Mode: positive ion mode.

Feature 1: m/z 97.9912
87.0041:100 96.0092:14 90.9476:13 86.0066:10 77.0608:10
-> Unknown. Retention 2.5 min.

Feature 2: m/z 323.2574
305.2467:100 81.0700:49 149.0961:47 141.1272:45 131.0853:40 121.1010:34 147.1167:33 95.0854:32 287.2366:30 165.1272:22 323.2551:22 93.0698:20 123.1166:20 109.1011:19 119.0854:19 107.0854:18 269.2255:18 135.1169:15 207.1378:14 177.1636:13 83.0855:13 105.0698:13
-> The ion is C20H35O3+. Retention 4.9 min.
Peaks: 81.0700 C6H9+ | 83.0855 C6H11+ | 93.0698 C7H9+ | 95.0854 C7H11+ | 105.0698 C8H9+ | 107.0854 C8H11+ | 109.1011 C8H13+ | 119.0854 C9H11+ | 121.1010 C9H13+ | 123.1166 C9H15+ | 131.0853 C10H11+ | 135.1169 C10H15+ | 141.1272 C9H17O+ | 147.1167 C11H15+ | 149.0961 C10H13O+ | 165.1272 C11H17O+ | 177.1636 C13H21+ | 207.1378 C13H19O2+ | 269.2255 C20H29+ (3 H2O lost) | 287.2366 C20H31O+ (2 H2O lost) | 305.2467 C20H33O2+ (H2O lost) | 323.2551 C20H35O3+ precursor

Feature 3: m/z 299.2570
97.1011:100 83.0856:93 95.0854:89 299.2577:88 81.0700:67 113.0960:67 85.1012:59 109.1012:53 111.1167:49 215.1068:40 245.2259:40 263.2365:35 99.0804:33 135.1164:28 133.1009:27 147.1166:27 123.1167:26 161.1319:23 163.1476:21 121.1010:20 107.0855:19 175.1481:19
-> The ion is C18H35O3+. Retention 5.7 min.
Peaks: 81.0700 C6H9+ | 83.0856 C6H11+ | 85.1012 C6H13+ | 95.0854 C7H11+ | 97.1011 C7H13+ | 99.0804 C6H11O+ | 107.0855 C8H11+ | 109.1012 C8H13+ | 111.1167 C8H15+ | 113.0960 C7H13O+ | 121.1010 C9H13+ | 123.1167 C9H15+ | 133.1009 C10H13+ | 135.1164 C10H15+ | 147.1166 C11H15+ | 161.1319 C12H17+ | 163.1476 C12H19+ | 245.2259 C18H29+ (3 H2O lost) | 263.2365 C18H31O+ (2 H2O lost) | 299.2577 C18H35O3+ precursor

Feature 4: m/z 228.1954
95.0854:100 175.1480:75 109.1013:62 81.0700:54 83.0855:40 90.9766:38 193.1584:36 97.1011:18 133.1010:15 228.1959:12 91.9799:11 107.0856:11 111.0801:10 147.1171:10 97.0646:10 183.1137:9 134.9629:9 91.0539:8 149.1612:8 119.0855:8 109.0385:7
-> The ion is C13H26NO2+. Retention 3.8 min.
Peaks: 81.0700 C6H9+ | 83.0855 C6H11+ | 91.0539 C7H7+ | 95.0854 C7H11+ | 97.0646 C6H9O+ | 97.1011 C7H13+ | 107.0856 C8H11+ | 109.1013 C8H13+ | 111.0801 C7H11O+ | 119.0855 C9H11+ | 133.1010 C10H13+ (C3H13NO2 lost) | 147.1171 C11H15+ (C2H11NO2 lost) | 175.1480 C13H19+ (2 H2O + NH3 lost) | 193.1584 C13H21O+ (H2O + NH3 lost) | 228.1959 C13H26NO2+ precursor

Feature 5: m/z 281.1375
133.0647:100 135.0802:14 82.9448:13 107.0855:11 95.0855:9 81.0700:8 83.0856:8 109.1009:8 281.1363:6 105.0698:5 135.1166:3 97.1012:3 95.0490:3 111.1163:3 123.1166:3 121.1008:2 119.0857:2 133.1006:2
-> The ion is C15H21O5+. Retention 4.8 min.
Peaks: 81.0700 C6H9+ | 83.0856 C6H11+ | 95.0855 C7H11+ | 105.0698 C8H9+ | 107.0855 C8H11+ | 109.1009 C8H13+ | 133.0647 C9H9O+ | 135.0802 C9H11O+ | 281.1363 C15H21O5+ precursor

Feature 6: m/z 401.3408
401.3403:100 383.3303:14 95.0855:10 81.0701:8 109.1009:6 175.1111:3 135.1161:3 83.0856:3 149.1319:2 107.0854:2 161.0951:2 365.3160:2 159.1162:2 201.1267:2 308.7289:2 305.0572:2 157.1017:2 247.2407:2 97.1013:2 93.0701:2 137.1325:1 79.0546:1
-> The ion is C27H45O2+. Retention 7.1 min.
Peaks: 79.0546 C6H7+ | 81.0701 C6H9+ | 83.0856 C6H11+ | 93.0701 C7H9+ | 95.0855 C7H11+ | 97.1013 C7H13+ | 107.0854 C8H11+ | 109.1009 C8H13+ | 135.1161 C10H15+ | 137.1325 C10H17+ | 149.1319 C11H17+ | 157.1017 C12H13+ | 159.1162 C12H15+ | 161.0951 C11H13O+ | 175.1111 C12H15O+ | 201.1267 C14H17O+ | 247.2407 C18H31+ | 383.3303 C27H43O+ (H2O lost) | 401.3403 C27H45O2+ precursor

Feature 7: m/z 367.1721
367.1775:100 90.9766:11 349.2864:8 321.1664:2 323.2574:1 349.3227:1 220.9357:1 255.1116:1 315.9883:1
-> No confident match or formula. Retention 4.1 min.

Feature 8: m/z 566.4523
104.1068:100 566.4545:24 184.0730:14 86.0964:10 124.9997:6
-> The ion is C30H65NO6P+. Retention 7.2 min.
Peaks: 86.0964 C5H12N+ | 104.1068 C5H14NO+ | 124.9997 C2H6O4P+ | 184.0730 C5H15NO4P+ | 566.4545 C30H65NO6P+ precursor

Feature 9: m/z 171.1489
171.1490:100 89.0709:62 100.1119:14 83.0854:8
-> C9H19N2O+; most likely C9H18N2O as [M+H]+. No structure assigned. Retention 7.3 min.
Structure candidates for C9H18N2O [M+H]+, most likely first: 0.24 1-Cyclohexyl-3-ethylurea, CCNC(=O)NC1CCCCC1 | 0.07 2-amino-N-cyclohexylpropanamide, CC(N)C(=O)NC1CCCCC1 | 0.69 something else
Peaks: 83.0854 C6H11+ (C3H8N2O lost) | 89.0709 C3H9N2O+ (C6H10 lost) | 100.1119 C6H14N+ (C3H5NO lost) | 171.1490 C9H19N2O+ precursor

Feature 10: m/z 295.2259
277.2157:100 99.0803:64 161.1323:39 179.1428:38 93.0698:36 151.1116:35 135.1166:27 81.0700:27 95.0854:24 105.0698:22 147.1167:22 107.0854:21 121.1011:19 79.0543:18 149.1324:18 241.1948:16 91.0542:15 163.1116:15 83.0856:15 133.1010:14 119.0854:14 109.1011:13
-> C18H31O3+; most likely C18H30O3 as [M+H]+. No structure assigned. Retention 5.3 min.
Peaks: 79.0543 C6H7+ | 81.0700 C6H9+ | 83.0856 C6H11+ | 91.0542 C7H7+ | 93.0698 C7H9+ | 95.0854 C7H11+ | 99.0803 C6H11O+ | 105.0698 C8H9+ | 107.0854 C8H11+ | 109.1011 C8H13+ | 119.0854 C9H11+ | 121.1011 C9H13+ | 133.1010 C10H13+ | 135.1166 C10H15+ | 147.1167 C11H15+ | 149.1324 C11H17+ | 151.1116 C10H15O+ | 161.1323 C12H17+ | 163.1116 C11H15O+ | 179.1428 C12H19O+ | 241.1948 C18H25+ (3 H2O lost) | 277.2157 C18H29O2+ (H2O lost)

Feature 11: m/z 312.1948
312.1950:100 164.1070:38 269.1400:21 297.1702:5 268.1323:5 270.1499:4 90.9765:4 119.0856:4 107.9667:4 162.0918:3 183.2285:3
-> Best ion formula, uncertain: C20H26NO2+. Retention 5.5 min.
Structure candidates for C20H25NO2 [M+H]+, most likely first: 0.11 CC1=CC(=O)C(C(C)C)=CC1=Nc1cc(C(C)C)c(O)cc1C | 0.89 something else
Peaks: 119.0856 C9H11+ | 162.0918 C10H12NO+ | 164.1070 C10H14NO+ | 268.1323 C17H18NO2+ (C3H8 lost) | 269.1400 C17H19NO2+• | 270.1499 C17H20NO2+ (C3H6 lost) | 312.1950 C20H26NO2+ precursor

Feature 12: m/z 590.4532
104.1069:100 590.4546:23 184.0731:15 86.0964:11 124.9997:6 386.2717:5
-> The ion is C32H65NO6P+. Class: Glycerophospholipids. Retention 6.6 min.
Peaks: 86.0964 C5H12N+ | 104.1069 C5H14NO+ | 124.9997 C2H6O4P+ | 184.0731 C5H15NO4P+ | 590.4546 C32H65NO6P+ precursor

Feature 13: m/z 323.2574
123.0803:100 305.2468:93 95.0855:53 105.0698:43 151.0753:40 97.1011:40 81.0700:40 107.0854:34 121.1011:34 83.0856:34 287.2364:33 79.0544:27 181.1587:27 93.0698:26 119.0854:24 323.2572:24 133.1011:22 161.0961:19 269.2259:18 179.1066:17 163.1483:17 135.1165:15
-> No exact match. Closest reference: FA 18:2;O3 ([M+H-2H2O]+ 293.2111), shifted by +30.0470 (+C2H6). That gives C20H35O3+. The link is tentative. Retention 5.1 min.
Peaks: 79.0544 C6H7+ | 81.0700 C6H9+ | 83.0856 C6H11+ | 93.0698 C7H9+ | 95.0855 C7H11+ | 97.1011 C7H13+ | 105.0698 C8H9+ | 107.0854 C8H11+ | 119.0854 C9H11+ | 121.1011 C9H13+ | 123.0803 C8H11O+ | 133.1011 C10H13+ | 135.1165 C10H15+ | 163.1483 C12H19+ | 181.1587 C12H21O+ | 269.2259 C20H29+ (3 H2O lost) | 287.2364 C20H31O+ (2 H2O lost) | 305.2468 C20H33O2+ (H2O lost) | 323.2572 C20H35O3+ precursor

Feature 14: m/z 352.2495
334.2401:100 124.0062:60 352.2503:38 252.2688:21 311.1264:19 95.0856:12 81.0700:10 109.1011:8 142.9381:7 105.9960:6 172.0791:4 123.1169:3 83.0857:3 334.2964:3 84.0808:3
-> C17H38NO4S+; most likely C17H37NO4S as [M+H]+. No structure assigned. Class: Organic sulfonic acids and derivatives. Retention 4.6 min.
Structure candidates for C17H37NO4S [M+H]+, most likely first: 0.30 Capnine, CC(C)CCCCCCCCCCCC(O)C(N)CS(=O)(=O)O | 0.08 CCCCCCCCCCCCCCC(O)C(N)CS(=O)(=O)O (in silico) | 0.62 something else
Peaks: 81.0700 C6H9+ | 95.0856 C7H11+ | 105.9960 C2H4NO2S+ | 109.1011 C8H13+ | 124.0062 C2H6NO3S+ | 252.2688 C17H34N+ (H4O4S lost) | 334.2401 C17H36NO3S+ (H2O lost) | 352.2503 C17H38NO4S+ precursor

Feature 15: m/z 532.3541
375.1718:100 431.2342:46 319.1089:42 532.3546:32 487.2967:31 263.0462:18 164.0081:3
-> Unassigned. Retention 6.0 min.

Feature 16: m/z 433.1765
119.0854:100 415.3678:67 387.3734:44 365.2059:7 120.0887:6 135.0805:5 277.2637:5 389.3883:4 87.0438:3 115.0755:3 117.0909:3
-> Unassigned. Retention 5.3 min.

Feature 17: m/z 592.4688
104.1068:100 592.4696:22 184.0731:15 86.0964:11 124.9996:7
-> Lipid LPC O-24:1 (C32H66NO6P, [M+H]+); chains and positions are not fixed. Retention 7.2 min.
Peaks: 86.0964 C5H12N+ | 104.1068 C5H14NO+ | 124.9996 C2H6O4P+ | 184.0731 C5H15NO4P+ | 592.4696 C32H67NO6P+ precursor

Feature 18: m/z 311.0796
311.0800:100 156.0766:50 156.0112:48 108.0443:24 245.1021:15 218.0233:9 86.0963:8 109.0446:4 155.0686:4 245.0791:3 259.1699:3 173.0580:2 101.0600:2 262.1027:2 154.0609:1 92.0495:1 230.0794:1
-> [M+H]+, C12H14N4O4S, COc1cc(NS(=O)(=O)c2ccc(N)cc2)nc(OC)n1, Sulfadimethoxine [level 2] Alternative with the same formula: Sulfadoxine (COc1ncnc(NS(=O)(=O)c2ccc(N)cc2)c1OC). Retention 3.0 min.
Peaks: 92.0495 C6H6N+ | 108.0443 C6H6NO+ | 154.0609 C6H8N3O2+ | 156.0112 C6H6NO2S+ | 156.0766 C6H10N3O2+ | 218.0233 C6H8N3O4S+ (C6H7N lost) | 245.1021 C12H13N4O2+ (H2O2S lost) | 311.0800 C12H15N4O4S+ precursor

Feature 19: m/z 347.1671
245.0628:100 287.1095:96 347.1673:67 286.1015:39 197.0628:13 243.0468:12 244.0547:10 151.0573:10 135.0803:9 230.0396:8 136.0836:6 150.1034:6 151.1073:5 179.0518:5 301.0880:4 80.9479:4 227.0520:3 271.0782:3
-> Unassigned. Retention 5.5 min.

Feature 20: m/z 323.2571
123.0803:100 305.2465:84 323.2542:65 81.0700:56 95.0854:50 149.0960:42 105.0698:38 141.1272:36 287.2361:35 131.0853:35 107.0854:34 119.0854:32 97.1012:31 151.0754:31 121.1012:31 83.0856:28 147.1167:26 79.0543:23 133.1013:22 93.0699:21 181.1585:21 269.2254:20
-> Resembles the [M+H-2H2O]+ spectrum of FA 18:2;O3 (m/z 293.2111); the precursor differs by +C2H6. That gives C20H35O3+. The formula is firmer than the structure. Retention 4.7 min.
Peaks: 79.0543 C6H7+ | 81.0700 C6H9+ | 83.0856 C6H11+ | 93.0699 C7H9+ | 95.0854 C7H11+ | 97.1012 C7H13+ | 105.0698 C8H9+ | 107.0854 C8H11+ | 119.0854 C9H11+ | 121.1012 C9H13+ | 123.0803 C8H11O+ | 131.0853 C10H11+ | 133.1013 C10H13+ | 147.1167 C11H15+ | 149.0960 C10H13O+ | 181.1585 C12H21O+ | 269.2254 C20H29+ (3 H2O lost) | 287.2361 C20H31O+ (2 H2O lost) | 305.2465 C20H33O2+ (H2O lost) | 323.2542 C20H35O3+ precursor

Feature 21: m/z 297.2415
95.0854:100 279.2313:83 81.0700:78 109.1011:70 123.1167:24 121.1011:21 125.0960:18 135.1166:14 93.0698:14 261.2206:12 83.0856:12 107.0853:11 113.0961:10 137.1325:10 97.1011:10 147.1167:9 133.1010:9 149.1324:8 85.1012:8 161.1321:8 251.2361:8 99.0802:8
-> The ion is C18H33O3+. Retention 5.5 min.
Peaks: 81.0700 C6H9+ | 83.0856 C6H11+ | 85.1012 C6H13+ | 93.0698 C7H9+ | 95.0854 C7H11+ | 97.1011 C7H13+ | 99.0802 C6H11O+ | 107.0853 C8H11+ | 109.1011 C8H13+ | 113.0961 C7H13O+ | 121.1011 C9H13+ | 123.1167 C9H15+ | 125.0960 C8H13O+ | 133.1010 C10H13+ | 135.1166 C10H15+ | 137.1325 C10H17+ | 147.1167 C11H15+ | 149.1324 C11H17+ | 161.1321 C12H17+ | 251.2361 C17H31O+ (CH2O2 lost) | 261.2206 C18H29O+ (2 H2O lost) | 279.2313 C18H31O2+ (H2O lost)

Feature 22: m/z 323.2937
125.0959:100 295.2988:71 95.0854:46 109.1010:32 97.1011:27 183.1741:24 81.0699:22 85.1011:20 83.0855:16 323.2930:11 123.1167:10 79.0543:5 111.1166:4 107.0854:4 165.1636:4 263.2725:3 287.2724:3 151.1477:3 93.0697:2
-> The ion is C21H39O2+. Retention 6.7 min.
Peaks: 79.0543 C6H7+ | 81.0699 C6H9+ | 83.0855 C6H11+ | 85.1011 C6H13+ | 95.0854 C7H11+ | 97.1011 C7H13+ | 109.1010 C8H13+ | 111.1166 C8H15+ | 123.1167 C9H15+ | 125.0959 C8H13O+ | 183.1741 C12H23O+ | 295.2988 C20H39O+ (CO lost) | 323.2930 C21H39O2+ precursor

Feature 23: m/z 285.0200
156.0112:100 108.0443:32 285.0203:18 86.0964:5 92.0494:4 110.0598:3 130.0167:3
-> [M+H]+ of Sulfachloropyridazine (C10H9ClN4O2S); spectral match. c1cc(N)ccc1S(=O)(=O)Nc1ccc(Cl)nn1. Retention 2.4 min.
Peaks: 92.0494 C6H6N+ (*c1ccc(N)cc1) | 108.0443 C6H6NO+ | 110.0598 C6H8NO+ | 130.0167 C4H5ClN3+ (*Nc1ccc(Cl)nn1) | 156.0112 C6H6NO2S+ (*S(=O)(=O)c1ccc(N)cc1) | 285.0203 C10H10ClN4O2S+ precursor

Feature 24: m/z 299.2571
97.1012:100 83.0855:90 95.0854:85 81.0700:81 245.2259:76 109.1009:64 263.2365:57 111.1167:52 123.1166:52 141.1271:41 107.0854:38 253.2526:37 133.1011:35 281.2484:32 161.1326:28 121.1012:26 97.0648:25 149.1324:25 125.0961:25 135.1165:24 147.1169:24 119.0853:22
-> The ion is C18H35O3+. Retention 5.9 min.
Peaks: 81.0700 C6H9+ | 83.0855 C6H11+ | 95.0854 C7H11+ | 97.0648 C6H9O+ | 97.1012 C7H13+ | 107.0854 C8H11+ | 109.1009 C8H13+ | 111.1167 C8H15+ | 119.0853 C9H11+ | 121.1012 C9H13+ | 123.1166 C9H15+ | 125.0961 C8H13O+ | 133.1011 C10H13+ | 135.1165 C10H15+ | 141.1271 C9H17O+ | 147.1169 C11H15+ | 149.1324 C11H17+ | 161.1326 C12H17+ | 245.2259 C18H29+ (3 H2O lost) | 253.2526 C17H33O+ (CH2O2 lost) | 263.2365 C18H31O+ (2 H2O lost) | 281.2484 C18H33O2+ (H2O lost)

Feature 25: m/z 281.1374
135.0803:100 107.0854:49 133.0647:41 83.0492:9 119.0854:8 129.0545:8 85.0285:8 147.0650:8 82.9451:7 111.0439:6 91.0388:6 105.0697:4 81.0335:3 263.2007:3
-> The ion is C15H21O5+. Retention 4.6 min.
Peaks: 83.0492 C5H7O+ | 85.0285 C4H5O2+ | 91.0388 C3H7O3+ | 105.0697 C8H9+ | 107.0854 C8H11+ | 111.0439 C6H7O2+ | 119.0854 C9H11+ | 129.0545 C6H9O3+ | 133.0647 C9H9O+ | 135.0803 C9H11O+ | 147.0650 C6H11O4+

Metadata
Sample origin: Homo sapiens
Instrument: Q Exactive
Sample: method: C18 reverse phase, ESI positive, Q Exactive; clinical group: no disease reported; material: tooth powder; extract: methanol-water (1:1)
Project: phase2 1000 teeth
Keywords: Teeth, Stains
